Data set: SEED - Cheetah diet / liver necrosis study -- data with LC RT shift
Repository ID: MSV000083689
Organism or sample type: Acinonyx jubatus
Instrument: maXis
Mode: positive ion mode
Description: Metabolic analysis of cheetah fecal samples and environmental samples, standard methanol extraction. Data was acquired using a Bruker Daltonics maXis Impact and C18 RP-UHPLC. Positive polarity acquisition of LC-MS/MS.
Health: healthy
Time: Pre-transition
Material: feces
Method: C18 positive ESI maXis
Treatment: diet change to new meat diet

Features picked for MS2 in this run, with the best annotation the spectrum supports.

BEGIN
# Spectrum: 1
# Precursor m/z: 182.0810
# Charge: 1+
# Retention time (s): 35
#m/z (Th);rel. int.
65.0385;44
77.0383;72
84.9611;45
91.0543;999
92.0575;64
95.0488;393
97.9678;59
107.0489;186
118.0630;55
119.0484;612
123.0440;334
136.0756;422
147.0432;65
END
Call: Neutral formula C9H11NO3 ([M+H]+); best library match Tyrosine, SMILES NC(Cc1ccc(O)cc1)C(=O)O.
Peak assignments: 77.0383 C6H5+ phenyl; 91.0543 C7H7+ benzyl/tropylium; 95.0488 C6H7O+ (*c1ccc(O)cc1); 107.0489 C7H7O+ hydroxybenzyl; 119.0484 C8H7O+; 123.0440 C7H7O2+; 136.0756 C8H10NO+ tyrosine immonium; 147.0432 C9H7O2+

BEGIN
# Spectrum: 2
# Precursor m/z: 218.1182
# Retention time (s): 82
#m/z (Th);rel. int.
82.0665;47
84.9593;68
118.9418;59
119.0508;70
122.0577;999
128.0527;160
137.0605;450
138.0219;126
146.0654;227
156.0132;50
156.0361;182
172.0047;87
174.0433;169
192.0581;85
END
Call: No confident match or formula.

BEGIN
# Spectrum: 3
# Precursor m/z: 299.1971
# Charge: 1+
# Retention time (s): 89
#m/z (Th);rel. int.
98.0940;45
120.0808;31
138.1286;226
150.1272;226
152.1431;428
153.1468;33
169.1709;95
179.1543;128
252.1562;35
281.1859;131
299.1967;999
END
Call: Likely formula C15H26N2O4 ([M+H]+, ion C15H27N2O4+). Class: Quinolizidines. (p = 0.97).
Peak assignments: 120.0808 C8H10N+; 150.1272 C10H16N+; 152.1431 C10H18N+; 179.1543 C11H19N2+; 281.1859 C15H25N2O3+; 299.1967 precursor
Chance of each structure for C15H26N2O4 [M+H]+: O=C(O)CCC(O)C(=O)NCC1CCCN2CCCCC12 (in silico) 0.16; O=C(CC(O)CO)C(=O)NCC1CCCN2CCCCC12 (in silico) 0.03; other 0.81

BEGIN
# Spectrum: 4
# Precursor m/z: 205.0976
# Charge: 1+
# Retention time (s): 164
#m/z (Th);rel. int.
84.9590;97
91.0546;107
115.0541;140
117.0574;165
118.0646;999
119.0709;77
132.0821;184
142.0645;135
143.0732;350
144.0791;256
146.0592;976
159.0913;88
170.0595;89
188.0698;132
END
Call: Level 2: Tryptophan | C11H12N2O2 | [M+H]+ | c1ccc2c(CC(N)C(=O)O)c[nH]c2c1.
Peak assignments: 91.0546 C7H7+; 115.0541 C9H7+; 117.0574 C8H7N+•; 118.0646 C8H8N+ (*c1c[nH]c2ccccc12); 142.0645 C10H8N+; 143.0732 C10H9N+•; 146.0592 C9H8NO+; 159.0913 C10H11N2+ tryptophan immonium; 170.0595 C11H8NO+; 188.0698 C11H10NO2+

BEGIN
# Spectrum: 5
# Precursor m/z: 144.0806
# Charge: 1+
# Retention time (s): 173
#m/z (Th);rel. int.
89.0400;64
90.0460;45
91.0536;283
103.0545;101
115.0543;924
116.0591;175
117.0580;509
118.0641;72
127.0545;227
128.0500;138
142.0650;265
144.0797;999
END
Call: Ion formula C10H10N+; adduct and structure open. (p = 1.00).
Peak assignments: 91.0536 C7H7+; 103.0545 C8H7+; 115.0543 C9H7+; 117.0580 C8H7N+•; 127.0545 C10H7+; 128.0500 C9H6N+; 144.0797 precursor

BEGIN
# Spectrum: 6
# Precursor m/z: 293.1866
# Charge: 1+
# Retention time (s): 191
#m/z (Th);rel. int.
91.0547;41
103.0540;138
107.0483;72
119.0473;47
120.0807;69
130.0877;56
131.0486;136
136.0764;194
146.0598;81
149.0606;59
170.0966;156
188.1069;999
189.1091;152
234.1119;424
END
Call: Likely formula C16H25N2O3 ([M]+, ion C16H25N2O3+). Class: Carboxylic acids and derivatives. (p = 0.96).
Peak assignments: 91.0547 C7H7+; 103.0540 C8H7+; 107.0483 C7H7O+; 120.0807 C8H10N+; 131.0486 C9H7O+; 136.0764 C8H10NO+; 146.0598 C9H8NO+; 188.1069 C12H14NO+; 234.1119 C13H16NO3+
Chance of each structure for C16H25N2O3 [M]+: C[N+](C)(C)CCCC(=O)NC(Cc1ccccc1)C(=O)O (in silico) 0.22; other 0.78

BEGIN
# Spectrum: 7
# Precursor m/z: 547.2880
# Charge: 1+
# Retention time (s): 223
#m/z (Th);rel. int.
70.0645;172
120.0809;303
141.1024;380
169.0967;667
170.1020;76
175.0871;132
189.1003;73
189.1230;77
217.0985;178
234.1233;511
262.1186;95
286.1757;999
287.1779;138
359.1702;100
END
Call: Likely formula C26H38N6O7 ([M+H]+, ion C26H39N6O7+). (p = 0.98).
Peak assignments: 70.0645 C4H8N+; 120.0809 C8H10N+; 141.1024 C7H13N2O+; 169.0967 C8H13N2O2+; 175.0871 C10H11N2O+; 189.1230 C8H17N2O3+; 234.1233 C12H16N3O2+; 262.1186 C13H16N3O3+; 286.1757 C13H24N3O4+; 359.1702 C18H23N4O4+
Chance of each structure for C26H38N6O7 [M+H]+: CC(NC(=O)C1CCCN1C(=O)C(Cc1ccccc1)NC(=O)C(N)CC(N)=O)C(=O)NC(C(=O)O)C(C)C (in silico) 0.23; other 0.77

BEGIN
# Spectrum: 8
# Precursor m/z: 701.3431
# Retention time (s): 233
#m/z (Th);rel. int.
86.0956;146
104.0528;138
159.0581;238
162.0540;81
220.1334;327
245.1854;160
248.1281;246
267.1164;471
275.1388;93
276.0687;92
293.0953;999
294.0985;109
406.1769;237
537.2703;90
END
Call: No confident match or formula.

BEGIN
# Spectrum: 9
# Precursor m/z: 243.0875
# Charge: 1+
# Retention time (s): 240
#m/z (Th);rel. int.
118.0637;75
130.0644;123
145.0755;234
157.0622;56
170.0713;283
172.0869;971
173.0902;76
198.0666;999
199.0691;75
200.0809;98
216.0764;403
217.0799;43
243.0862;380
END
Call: Neutral formula C12H10N4O2 ([M+H]+); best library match lumichrome, SMILES Cc1cc2nc3[nH]c(=O)[nH]c(=O)c3nc2cc1C.
Peak assignments: 130.0644 C9H8N+; 145.0755 C9H9N2+; 170.0713 C10H8N3+; 172.0869 C10H10N3+; 198.0666 C11H8N3O+; 200.0809 C11H10N3O+; 216.0764 C11H10N3O2+; 243.0862 precursor

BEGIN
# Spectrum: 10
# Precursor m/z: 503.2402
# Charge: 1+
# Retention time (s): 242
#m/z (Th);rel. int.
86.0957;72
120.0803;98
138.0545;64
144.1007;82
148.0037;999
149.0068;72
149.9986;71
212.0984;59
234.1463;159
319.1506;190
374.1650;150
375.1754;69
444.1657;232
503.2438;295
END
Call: Likely formula C21H40N2O8S ([M+Na]+, ion C21H40N2NaO8S+). (p = 0.91).
Peak assignments: 86.0957 C5H12N+; 120.0803 C8H10N+; 138.0545 C7H8NO2+; 149.9986 C5H5NNaOS+; 234.1463 C12H21NNaO2+; 375.1754 C16H27N2O8+; 444.1657 C18H31NNaO8S+; 503.2438 precursor
Chance of each structure for C21H40N2O8S [M+Na]+: C[N+](C)(C)CC(CC(=O)[O-])OC(=O)CCCCCCCCCCC(=O)NCCS(=O)(=O)O (in silico) 0.22; other 0.78

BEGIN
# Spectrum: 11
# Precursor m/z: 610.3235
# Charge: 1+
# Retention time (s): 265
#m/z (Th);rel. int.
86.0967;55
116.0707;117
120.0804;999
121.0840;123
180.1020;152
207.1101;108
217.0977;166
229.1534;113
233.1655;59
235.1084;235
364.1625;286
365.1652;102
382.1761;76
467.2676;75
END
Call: Likely formula C32H43N5O7 ([M+H]+, ion C32H44N5O7+). (p = 0.97).
Peak assignments: 86.0967 C5H12N+; 116.0707 C5H10NO2+; 120.0804 C8H10N+; 180.1020 C10H14NO2+; 217.0977 C12H13N2O2+; 233.1655 C14H21N2O+; 235.1084 C12H15N2O3+; 364.1625 C18H24N2O6+•; 382.1761 C21H24N3O4+; 467.2676 C31H35N2O2+
Chance of each structure for C32H43N5O7 [M+H]+: CC(C)CC(NC(=O)C(Cc1ccccc1)NC(=O)C(CO)NC(=O)C(N)Cc1ccccc1)C(=O)N1CCCC1C(=O)O (in silico) 0.14; CCC(C)C(NC(=O)C(Cc1ccccc1)NC(=O)C(CO)NC(=O)C(N)Cc1ccccc1)C(=O)N1CCCC1C(=O)O (in silico) 0.10; other 0.76

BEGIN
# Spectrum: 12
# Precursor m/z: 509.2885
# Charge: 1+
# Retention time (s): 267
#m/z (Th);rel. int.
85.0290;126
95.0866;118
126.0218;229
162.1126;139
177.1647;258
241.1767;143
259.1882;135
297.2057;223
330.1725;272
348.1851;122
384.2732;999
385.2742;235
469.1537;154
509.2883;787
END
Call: Likely formula C23H44N2O8S ([M+H]+, ion C23H45N2O8S+). Class: Fatty Acyls. (p = 0.93).
Peak assignments: 85.0290 C4H5O2+; 126.0218 C2H8NO3S+; 162.1126 C7H16NO3+; 297.2057 C17H29O4+; 330.1725 C16H28NO4S+; 384.2732 C21H38NO5+; 509.2883 precursor
Chance of each structure for C23H44N2O8S [M+H]+: C[N+](C)(C)CC(CC(=O)[O-])OC(=O)CCCCCCCCCCCCC(=O)NCCS(=O)(=O)O (in silico) 0.22; other 0.78

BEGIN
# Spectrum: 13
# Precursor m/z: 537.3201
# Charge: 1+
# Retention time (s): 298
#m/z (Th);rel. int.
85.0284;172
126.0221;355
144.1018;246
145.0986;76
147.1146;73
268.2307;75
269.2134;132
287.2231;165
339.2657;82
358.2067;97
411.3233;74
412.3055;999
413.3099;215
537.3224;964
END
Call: Likely formula C25H48N2O8S ([M+H]+, ion C25H49N2O8S+). (p = 0.92).
Peak assignments: 85.0284 C4H5O2+; 126.0221 C2H8NO3S+; 144.1018 C7H14NO2+; 269.2134 C19H27N+•; 287.2231 C19H29NO+•; 412.3055 C23H42NO5+; 537.3224 precursor
Chance of each structure for C25H48N2O8S [M+H]+: C[N+](C)(C)CC(CC(=O)[O-])OC(=O)CCCCCCCCCCCCCCC(=O)NCCS(=O)(=O)O (in silico) 0.22; other 0.78

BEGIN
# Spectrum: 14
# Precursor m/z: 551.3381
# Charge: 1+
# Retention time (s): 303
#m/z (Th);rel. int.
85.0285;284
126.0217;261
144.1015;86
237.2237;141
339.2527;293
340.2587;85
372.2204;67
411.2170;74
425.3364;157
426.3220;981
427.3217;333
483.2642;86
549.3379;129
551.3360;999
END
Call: Likely formula C26H50N2O8S ([M+H]+, ion C26H51N2O8S+). (p = 0.92).
Peak assignments: 85.0285 C4H5O2+; 126.0217 C2H8NO3S+; 144.1015 C7H14NO2+; 339.2527 C20H35O4+; 372.2204 C19H34NO4S+; 425.3364 C24H45N2O4+; 426.3220 C24H44NO5+; 551.3360 precursor
Chance of each structure for C26H50N2O8S [M+H]+: C[N+](C)(C)CC(CC(=O)[O-])OC(=O)CCCCCCCCCCCCCCCC(=O)NCCS(=O)(=O)O (in silico) 0.20; other 0.80

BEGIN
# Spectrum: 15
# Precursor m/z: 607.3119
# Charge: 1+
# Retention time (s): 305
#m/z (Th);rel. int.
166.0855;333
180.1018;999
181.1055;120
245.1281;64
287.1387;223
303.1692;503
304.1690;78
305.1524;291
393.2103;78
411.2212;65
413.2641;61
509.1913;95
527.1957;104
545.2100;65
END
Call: Likely formula C33H42N4O7 ([M+H]+, ion C33H43N4O7+). (p = 0.93).
Peak assignments: 166.0855 C9H12NO2+; 180.1018 C10H14NO2+; 245.1281 C14H17N2O2+; 287.1387 C16H19N2O3+; 303.1692 C17H23N2O3+; 304.1690 C21H22NO+; 305.1524 C21H21O2+; 413.2641 C21H37N2O6+

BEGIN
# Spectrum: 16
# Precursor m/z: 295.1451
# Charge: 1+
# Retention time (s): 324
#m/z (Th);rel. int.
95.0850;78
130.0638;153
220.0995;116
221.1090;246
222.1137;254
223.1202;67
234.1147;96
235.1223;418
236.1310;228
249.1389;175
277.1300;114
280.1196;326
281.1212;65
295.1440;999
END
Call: Ion formula C18H19N2O2+; adduct and structure open. (p = 0.99).
Peak assignments: 95.0850 C7H11+; 220.0995 C15H12N2+•; 234.1147 C16H14N2+•; 235.1223 C16H15N2+; 236.1310 C16H16N2+•; 249.1389 C17H17N2+; 280.1196 C17H16N2O2+•; 295.1440 precursor

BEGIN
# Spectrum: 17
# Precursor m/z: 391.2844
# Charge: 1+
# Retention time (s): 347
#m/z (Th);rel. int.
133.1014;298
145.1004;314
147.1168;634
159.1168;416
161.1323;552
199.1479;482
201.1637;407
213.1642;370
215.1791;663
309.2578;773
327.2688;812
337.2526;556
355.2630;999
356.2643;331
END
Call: [M+H]+ of 12-Ketolithocholic acid (C24H38O4); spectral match. CC(CCC(=O)O)C1CCC2C3CCC4CC(O)CCC4(C)C3CC(=O)C12C.
Peak assignments: 133.1014 C10H13+; 145.1004 C11H13+; 147.1168 C11H15+; 159.1168 C12H15+; 161.1323 C12H17+; 199.1479 C15H19+; 201.1637 C15H21+; 213.1642 C16H21+; 215.1791 C16H23+; 309.2578 C23H33+; 327.2688 C23H35O+; 337.2526 C24H33O+; 355.2630 C24H35O2+

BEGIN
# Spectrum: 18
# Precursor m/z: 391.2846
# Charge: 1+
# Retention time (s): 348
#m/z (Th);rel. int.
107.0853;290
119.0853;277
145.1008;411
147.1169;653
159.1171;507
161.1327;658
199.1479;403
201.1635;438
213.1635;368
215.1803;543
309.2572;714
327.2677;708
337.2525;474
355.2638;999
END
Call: [M+H]+, C24H38O4, CC(CCC(=O)O)C1CCC2C3CCC4CC(O)CCC4(C)C3CC(=O)C12C, 12-Ketolithocholic acid [level 2] No standard was run, so an isomer is possible.
Peak assignments: 107.0853 C8H11+; 119.0853 C9H11+; 145.1008 C11H13+; 147.1169 C11H15+; 159.1171 C12H15+; 161.1327 C12H17+; 199.1479 C15H19+; 201.1635 C15H21+; 213.1635 C16H21+; 309.2572 C23H33+; 327.2677 C23H35O+; 337.2525 C24H33O+; 355.2638 C24H35O2+

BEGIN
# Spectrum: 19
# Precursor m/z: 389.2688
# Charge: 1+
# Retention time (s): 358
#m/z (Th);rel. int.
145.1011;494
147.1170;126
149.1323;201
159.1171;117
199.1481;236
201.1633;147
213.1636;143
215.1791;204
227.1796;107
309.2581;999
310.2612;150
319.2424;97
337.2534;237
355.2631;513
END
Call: Ion formula C24H37O4+; adduct and structure open. Class: Steroids and steroid derivatives. (p = 0.96).
Peak assignments: 145.1011 C11H13+; 147.1170 C11H15+; 149.1323 C11H17+; 159.1171 C12H15+; 199.1481 C15H19+; 201.1633 C15H21+; 213.1636 C16H21+; 215.1791 C16H23+; 227.1796 C17H23+; 309.2581 C23H33+

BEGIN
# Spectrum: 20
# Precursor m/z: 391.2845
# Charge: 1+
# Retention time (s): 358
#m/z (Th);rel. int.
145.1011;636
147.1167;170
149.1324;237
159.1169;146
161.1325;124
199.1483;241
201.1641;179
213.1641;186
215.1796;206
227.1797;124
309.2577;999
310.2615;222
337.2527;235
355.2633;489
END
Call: 12-Ketolithocholic acid, C24H38O4, [M+H]+, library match (level 2). SMILES CC(CCC(=O)O)C1CCC2C3CCC4CC(O)CCC4(C)C3CC(=O)C12C Stereochemistry is not determined.
Peak assignments: 145.1011 C11H13+; 147.1167 C11H15+; 149.1324 C11H17+; 159.1169 C12H15+; 161.1325 C12H17+; 199.1483 C15H19+; 201.1641 C15H21+; 213.1641 C16H21+; 215.1796 C16H23+; 227.1797 C17H23+; 309.2577 C23H33+; 337.2527 C24H33O+; 355.2633 C24H35O2+

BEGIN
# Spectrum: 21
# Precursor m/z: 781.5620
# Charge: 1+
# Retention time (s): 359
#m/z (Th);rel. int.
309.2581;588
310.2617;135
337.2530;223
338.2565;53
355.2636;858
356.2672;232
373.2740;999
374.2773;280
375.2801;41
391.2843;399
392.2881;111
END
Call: Ion formula C48H77O8+; adduct and structure open. (p = 1.00).
Peak assignments: 309.2581 C23H33+; 337.2530 C24H33O+; 355.2636 C24H35O2+; 373.2740 C24H37O3+; 391.2843 C24H39O4+

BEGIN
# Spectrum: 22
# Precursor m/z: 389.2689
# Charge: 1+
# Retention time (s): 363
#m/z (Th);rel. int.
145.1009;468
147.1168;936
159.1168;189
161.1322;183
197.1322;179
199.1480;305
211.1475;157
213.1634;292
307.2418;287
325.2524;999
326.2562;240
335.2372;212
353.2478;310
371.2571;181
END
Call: Ion formula C24H37O4+; adduct and structure open. (p = 1.00).
Peak assignments: 145.1009 C11H13+; 147.1168 C11H15+; 159.1168 C12H15+; 161.1322 C12H17+; 197.1322 C15H17+; 199.1480 C15H19+; 211.1475 C16H19+; 213.1634 C16H21+; 307.2418 C23H31+; 325.2524 C23H33O+; 335.2372 C24H31O+; 353.2478 C24H33O2+; 371.2571 C24H35O3+

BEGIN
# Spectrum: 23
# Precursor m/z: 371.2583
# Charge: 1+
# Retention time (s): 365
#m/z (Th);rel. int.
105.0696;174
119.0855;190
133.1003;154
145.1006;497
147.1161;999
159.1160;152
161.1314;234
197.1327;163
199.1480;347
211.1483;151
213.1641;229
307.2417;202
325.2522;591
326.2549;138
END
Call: Ion formula C24H35O3+; adduct and structure open. (p = 1.00).
Peak assignments: 105.0696 C8H9+; 119.0855 C9H11+; 133.1003 C10H13+; 145.1006 C11H13+; 147.1161 C11H15+; 159.1160 C12H15+; 161.1314 C12H17+; 197.1327 C15H17+; 199.1480 C15H19+; 211.1483 C16H19+; 213.1641 C16H21+; 307.2417 C23H31+; 325.2522 C23H33O+

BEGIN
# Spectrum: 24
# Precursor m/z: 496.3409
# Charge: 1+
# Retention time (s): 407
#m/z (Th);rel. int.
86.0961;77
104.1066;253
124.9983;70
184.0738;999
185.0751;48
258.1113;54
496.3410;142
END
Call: Fragments are those of a lysophosphatidylcholine. Mass fits LPC 16:0, C24H50NO7P, as [M+H]+. The spectrum gives chain length, not branching or attachment site.
Peak assignments: 86.0961 C5H12N+; 104.1066 C5H14NO+; 184.0738 C5H15NO4P+; 496.3410 precursor

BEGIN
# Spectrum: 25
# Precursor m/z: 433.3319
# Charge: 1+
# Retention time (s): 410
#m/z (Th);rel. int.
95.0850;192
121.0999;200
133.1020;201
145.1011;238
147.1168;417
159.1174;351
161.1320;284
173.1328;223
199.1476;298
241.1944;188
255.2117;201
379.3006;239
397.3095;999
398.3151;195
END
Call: Ion formula C27H45O4+; adduct and structure open. Class: Steroids and steroid derivatives. (p = 1.00).
Peak assignments: 95.0850 C7H11+; 145.1011 C11H13+; 147.1168 C11H15+; 159.1174 C12H15+; 161.1320 C12H17+; 173.1328 C13H17+; 199.1476 C15H19+; 241.1944 C18H25+; 397.3095 C27H41O2+
Chance of each structure: 3beta,4beta-dihydroxycholest-5-en-26-oate, CC(CCCC(C)C1CCC2C3CC=C4C(O)C(O)CCC4(C)C3CCC12C)C(=O)O as [M+H]+ 0.09; 3beta,7alpha-Dihydroxy-5-cholestenoate, CC(CCCC(C)C1CCC2C3C(O)C=C4CC(O)CCC4(C)C3CCC12C)C(=O)O as [M+H]+ 0.08; CC(CCCC(C)C1CC(O)C2C3C(O)CC4CC(O)CCC4(C)C3CCC12C)C(=O)O as [M+H-H2O]+ 0.04; other 0.79

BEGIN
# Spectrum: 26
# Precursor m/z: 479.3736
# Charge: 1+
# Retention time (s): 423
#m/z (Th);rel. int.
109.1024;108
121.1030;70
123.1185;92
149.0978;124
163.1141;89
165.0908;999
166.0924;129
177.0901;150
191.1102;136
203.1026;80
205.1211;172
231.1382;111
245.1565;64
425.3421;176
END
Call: Ion formula C29H51O5+; adduct and structure open. Another ion of the same compound would help confirm this. (p = 0.93).
Peak assignments: 165.0908 C10H13O2+; 177.0901 C11H13O2+; 205.1211 C13H17O2+; 231.1382 C15H19O2+; 425.3421 C29H45O2+

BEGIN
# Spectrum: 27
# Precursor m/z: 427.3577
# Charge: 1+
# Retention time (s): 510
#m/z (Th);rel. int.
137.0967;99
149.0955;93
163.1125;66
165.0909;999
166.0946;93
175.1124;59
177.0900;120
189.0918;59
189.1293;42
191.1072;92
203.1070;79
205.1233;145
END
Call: Ion formula C29H47O2+; adduct and structure open. Class: Prenol lipids. (p = 0.94).
Peak assignments: 137.0967 C9H13O+; 149.0955 C10H13O+; 165.0909 C10H13O2+; 175.1124 C12H15O+; 177.0900 C11H13O2+; 189.0918 C12H13O2+; 191.1072 C12H15O2+; 203.1070 C13H15O2+
Chance of each structure for C29H46O2 [M+H]+: CC(C)=CCCC(C)=CCCC(C)CCCC1(C)CCc2c(C)c(O)c(C)c(C)c2O1 0.48; other 0.52

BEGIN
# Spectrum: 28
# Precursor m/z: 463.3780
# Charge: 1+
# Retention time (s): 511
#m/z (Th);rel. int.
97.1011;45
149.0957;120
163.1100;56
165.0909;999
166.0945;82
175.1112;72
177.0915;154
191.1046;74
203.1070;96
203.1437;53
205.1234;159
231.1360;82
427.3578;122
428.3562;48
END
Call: Likely formula C29H50O4 ([M+H]+, ion C29H51O4+). (p = 0.97).
Peak assignments: 97.1011 C7H13+; 149.0957 C10H13O+; 165.0909 C10H13O2+; 175.1112 C12H15O+; 177.0915 C11H13O2+; 203.1070 C13H15O2+; 203.1437 C14H19O+; 427.3578 C29H47O2+
Chance of each structure for C29H50O4 [M+H]+: Cc1c(C)c2c(c(C)c1O)CCC(C)(CCCC(C)CCCC(C)(O)CCCC(C)(C)O)O2 0.22; Cc1c(C)c2c(c(C)c1O)CCC(C)(CCCC(C)CC(O)CC(C)CCCC(C)(C)O)O2 0.05; CC1=C(C)C(=O)C(CCC(C)(O)CCCC(C)CCCC(C)CCCC(C)CO)=C(C)C1=O 0.04; other 0.69

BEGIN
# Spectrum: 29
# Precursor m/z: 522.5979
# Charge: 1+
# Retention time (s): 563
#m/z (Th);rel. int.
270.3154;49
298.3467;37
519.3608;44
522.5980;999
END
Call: Ion formula C36H76N+; adduct and structure open. (p = 0.99).
Peak assignments: 270.3154 C18H40N+; 298.3467 C20H44N+; 522.5980 precursor

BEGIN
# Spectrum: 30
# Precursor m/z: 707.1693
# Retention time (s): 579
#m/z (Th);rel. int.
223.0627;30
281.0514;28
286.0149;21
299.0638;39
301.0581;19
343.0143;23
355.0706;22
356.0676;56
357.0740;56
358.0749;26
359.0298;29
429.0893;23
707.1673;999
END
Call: Unassigned.

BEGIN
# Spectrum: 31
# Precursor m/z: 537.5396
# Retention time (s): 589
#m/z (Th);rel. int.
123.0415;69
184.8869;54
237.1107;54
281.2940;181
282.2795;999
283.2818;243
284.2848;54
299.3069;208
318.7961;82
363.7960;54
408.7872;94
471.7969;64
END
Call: Unassigned.

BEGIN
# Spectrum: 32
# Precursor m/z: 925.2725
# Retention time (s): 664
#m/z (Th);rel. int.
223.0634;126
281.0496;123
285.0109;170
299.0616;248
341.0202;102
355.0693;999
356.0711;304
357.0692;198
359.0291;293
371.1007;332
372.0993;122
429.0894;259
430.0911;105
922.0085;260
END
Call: Unassigned.

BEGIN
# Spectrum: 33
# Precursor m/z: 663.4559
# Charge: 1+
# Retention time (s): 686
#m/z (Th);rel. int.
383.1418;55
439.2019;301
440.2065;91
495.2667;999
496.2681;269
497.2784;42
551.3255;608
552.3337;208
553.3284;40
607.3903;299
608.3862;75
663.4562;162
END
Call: [M+H]+, C42H63O4P, CC(C)(C)c1ccc(OP(=O)(Oc2ccc(C(C)(C)C)cc2C(C)(C)C)Oc2ccc(C(C)(C)C)cc2C(C)(C)C)c(C(C)(C)C)c1, Tris(2,4-di-tert-butylphenyl)phosphate [level 2] A positional isomer or stereoisomer could give the same spectrum.
Peak assignments: 439.2019 C26H32O4P+; 495.2667 C30H40O4P+; 552.3337 C34H49O4P+•; 607.3903 C38H56O4P+; 663.4562 precursor
